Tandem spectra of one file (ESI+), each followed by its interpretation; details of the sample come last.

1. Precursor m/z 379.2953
67.054:25[C5H7+] 69.070:8[C5H9+] 72.081:43[C4H10N+] 81.070:26[C6H9+] 91.054:9[C7H7+] 109.065:11[C7H9O+] 147.080:12[C10H11O+] 344.258:21[C22H34NO2+ (H2O + NH3 lost)] 361.285:100[C22H37N2O2+ (H2O lost)] 379.295:48[C22H39N2O3+ (precursor)]
-> Ion C22H39N2O3+, likely [M+H]+ of C22H38N2O3; structure open. Confidence 0.74. Elutes at 2.7 min.

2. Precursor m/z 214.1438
61.011:24 67.054:22[C5H7+] 69.070:25[C5H9+] 79.021:15 81.070:22[C6H9+] 95.086:52[C7H11+] 126.128:39[C8H16N+ (C3H4O3 lost)] 168.138:80[C10H18NO+ (CH2O2 lost)] 172.133:27[C9H18NO2+ (C2H2O lost)] 214.144:100[C11H20NO3+ (precursor)]
-> Composition C11H20NO3+; not identified further. Confidence 0.99. Elutes at 2.7 min.

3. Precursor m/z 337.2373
67.054:56[C5H7+] 79.054:36[C6H7+] 81.070:46[C6H9+] 87.044:32[C4H7O2+] 91.054:44[C7H7+] 93.070:39[C7H9+] 105.070:41[C8H9+] 131.086:41[C10H11+] 301.216:100[C20H29O2+ (2 H2O lost)] 319.225:47
-> Composition C20H33O4+; not identified further. Confidence 1.00. Elutes at 2.8 min.
Ranked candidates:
  dinoprost, CCCCCC(O)C=CC1C(O)CC(O)C1CC=CCCCC(=O)O as [M+H-H2O]+ (0.30)
  PGB1, CCCCCC(O)C=CC1=C(CCCCCCC(=O)O)C(=O)CC1 as [M+H]+ (0.26)
  Prostaglandin F2-alpha 1,11-lactone, CCCCCC(O)C=CC1C2CC(O)C1CC=CCCCC(=O)O2 as [M+H]+ (0.04)
  something else (0.40)

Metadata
Organism: Mus musculus
Mass spectrometer: Q Exactive
Preparation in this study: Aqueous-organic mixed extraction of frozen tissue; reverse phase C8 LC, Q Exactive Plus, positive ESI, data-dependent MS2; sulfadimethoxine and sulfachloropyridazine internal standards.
Time: 12 days post infection
Method: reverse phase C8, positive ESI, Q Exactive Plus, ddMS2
Setting: 5 cm from anus
Treatment: Trypanosoma cruzi infection
Health: Chagas disease
Material: large intestine tissue
Study: Mice GIMap Large-Intestine Positive
